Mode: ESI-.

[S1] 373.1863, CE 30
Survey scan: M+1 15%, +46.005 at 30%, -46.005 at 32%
**above 30% of base peak** 59.014 [C2H3O2-]
**5-30%** 57.034 [C3H5O-], 87.009 [C3H3O3-], 95.050 [C6H7O-], 104.932, 113.061 [C6H9O2-], 146.141, 323.043, 329.726, 334.675, 373.187 [C18H29O8- precursor]
Assignment: Composition C18H29O8-; not identified further. Retention time: 16.2 min.

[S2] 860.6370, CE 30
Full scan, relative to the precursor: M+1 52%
**above 30% of base peak** 168.043 [C4H11NO4P-], 281.249 [C18H33O2-], 787.633
**5-30%** 267.234, 283.265, 295.264 [C19H35O2-], 297.280 [C19H37O2-], 786.602 [C44H85NO8P-]
**below 5%** 122.985, 137.898, 176.060, 247.746, 253.219, 282.250, 309.282, 311.295 [C20H39O2-], 502.321
Assignment: phosphatidylcholine; PC 37:1; C45H88NO8P; [M+CH3COO]-. Retention time: 16.2 min.

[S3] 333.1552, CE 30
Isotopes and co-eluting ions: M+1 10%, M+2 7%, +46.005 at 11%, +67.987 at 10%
**above 30% of base peak** 59.014 [C2H3O2-], 87.009 [C3H3O3-], 113.061 [C6H9O2-]
**5-30%** 57.035 [C3H5O-], 95.050 [C6H7O-], 100.954, 130.023, 146.952, 153.001
Assignment: Composition C15H25O8-; not identified further. Retention time: 16.2 min.

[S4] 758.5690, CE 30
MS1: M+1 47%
**above 30% of base peak** 269.248 [C17H33O2-], 281.249 [C18H33O2-], 309.280 [C20H37O2-]
**5-30%** 140.012 [C2H7NO4P-], 297.279 [C19H37O2-], 310.285, 758.576 [C42H81NO8P- precursor]
**below 5%** 90.007, 130.092, 196.037, 270.253, 281.285, 282.252, 466.288, 699.179
Assignment: Lipid: PE 17:0_20:1 (C42H82NO8P, [M-H]-). Double-bond positions are not determined. Retention time: 16.2 min.

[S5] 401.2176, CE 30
**above 30% of base peak** 59.014 [C2H3O2-]
**5-30%** 62.066, 87.009 [C3H3O3-], 169.884
Assignment: Composition C20H33O8-; not identified further. Retention time: 16.2 min.

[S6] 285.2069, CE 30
**above 30% of base peak** 59.014 [C2H3O2-], 285.207 [C16H29O4- precursor]
**5-30%** 82.975, 87.008 [C3H3O3-], 121.029 [C7H5O2-], 267.161
Assignment: Composition C16H29O4-; not identified further. Retention time: 16.2 min.

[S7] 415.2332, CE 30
**above 30% of base peak** 59.014 [C2H3O2-], 143.072 [C7H11O3-], 415.232 [C21H35O8- precursor]
**5-30%** 52.977, 87.009 [C3H3O3-], 106.914, 113.061 [C6H9O2-], 136.935, 216.892
Assignment: Composition C21H35O8-; not identified further. Retention time: 16.2 min.

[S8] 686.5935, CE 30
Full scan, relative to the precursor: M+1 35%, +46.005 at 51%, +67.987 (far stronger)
**above 30% of base peak** 626.573 [C38H76NO5-]
**5-30%** 73.902, 83.010, 87.973, 262.874, 287.259 [C17H35O3-], 319.113, 341.358, 355.324 [C25H41N-•], 627.578
Assignment: Lipid Cer 38:0;O4 (C38H77NO5, [M+CH3COO]-); chains and positions are not fixed. Retention time: 16.2 min.

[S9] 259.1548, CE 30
**above 30% of base peak** 59.014 [C2H3O2-], 87.008 [C3H3O3-], 259.157 [C13H23O5- precursor]
**5-30%** 57.035 [C3H5O-], 73.029 [C3H5O2-], 97.916, 99.045 [C5H7O2-], 101.025 [C4H5O3-], 113.061 [C6H9O2-], 138.967
Assignment: Composition C13H23O5-; not identified further. Retention time: 16.2 min.

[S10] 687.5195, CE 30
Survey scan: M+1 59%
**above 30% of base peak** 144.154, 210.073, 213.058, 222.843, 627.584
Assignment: No confident match or formula. Retention time: 16.2 min.

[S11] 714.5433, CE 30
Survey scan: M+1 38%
**above 30% of base peak** 267.233 [C17H31O2-]
**5-30%** 268.236, 464.314 [C23H47NO6P-], 714.544 [C40H77NO7P- precursor]
**below 5%** 140.012, 196.038, 281.249, 446.304
Assignment: C40H77NO7P-; most likely C40H78NO7P as [M-H]-. No structure assigned. Retention time: 16.2 min.

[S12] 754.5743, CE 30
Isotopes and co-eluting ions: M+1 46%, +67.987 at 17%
**above 30% of base peak** 305.248 [C20H33O2-]
**5-30%** 306.252, 466.330 [C23H49NO6P-], 754.578 [C43H81NO7P- precursor]
**below 5%** 279.232, 291.231, 305.340, 448.320, 467.332
Assignment: C43H81NO7P-; most likely C43H82NO7P as [M-H]-. No structure assigned. Retention time: 16.2 min.

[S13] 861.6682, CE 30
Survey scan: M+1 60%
**above 30% of base peak** 168.043 [C4H11NO4P-], 787.632 [C44H88N2O7P-]
**5-30%** 788.635
**below 5%** 122.985, 267.233, 281.250, 282.252, 283.265, 284.271, 295.266, 296.269, 297.280, 298.283
Assignment: Lipid SM 40:1;O3 (C45H91N2O7P, [M+CH3COO]-); chains and positions are not fixed. Retention time: 16.2 min.

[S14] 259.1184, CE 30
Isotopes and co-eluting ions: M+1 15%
**above 30% of base peak** 59.014 [C2H3O2-], 87.009 [C3H3O3-], 259.120 [C12H19O6- precursor]
**5-30%** 73.029 [C3H5O2-], 111.081 [C7H11O-], 143.072 [C7H11O3-], 256.043
Assignment: Composition C12H19O6-; not identified further. Retention time: 16.3 min.

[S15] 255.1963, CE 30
**above 30% of base peak** 255.197 [C15H27O3- precursor]
**5-30%** 87.008 [C3H3O3-], 211.135
Assignment: Composition C15H27O3-; not identified further. Retention time: 16.3 min.

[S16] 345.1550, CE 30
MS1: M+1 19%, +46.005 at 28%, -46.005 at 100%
**above 30% of base peak** 59.014 [C2H3O2-], 113.061 [C6H9O2-]
**5-30%** 57.034 [C3H5O-], 87.009 [C3H3O3-], 103.911, 163.869, 173.121, 345.156 [C16H25O8- precursor]
Assignment: Composition C16H25O8-; not identified further. Retention time: 16.3 min.

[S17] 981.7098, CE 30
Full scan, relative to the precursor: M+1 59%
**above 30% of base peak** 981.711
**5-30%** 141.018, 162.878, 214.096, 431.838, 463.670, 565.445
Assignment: No annotation. Retention time: 16.3 min.

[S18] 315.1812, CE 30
**above 30% of base peak** 59.014 [C2H3O2-], 87.009 [C3H3O3-]
**5-30%** 57.034 [C3H5O-], 73.030 [C3H5O2-], 78.931, 98.091, 99.046 [C5H7O2-], 185.080, 293.366, 315.183 [C16H27O6- precursor]
Assignment: Composition C16H27O6-; not identified further. Retention time: 16.3 min.

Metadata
Source: Caenorhabditis elegans
MS platform: Thermo Orbitrap ID-X Tribrid
Time: day 1 adult
Genotype: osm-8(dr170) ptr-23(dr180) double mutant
Material: whole worms (day 1 adults)
Medium: NGM plates with OP50, 51 mM NaCl
Method: negative mode lipidomics, C18
Sample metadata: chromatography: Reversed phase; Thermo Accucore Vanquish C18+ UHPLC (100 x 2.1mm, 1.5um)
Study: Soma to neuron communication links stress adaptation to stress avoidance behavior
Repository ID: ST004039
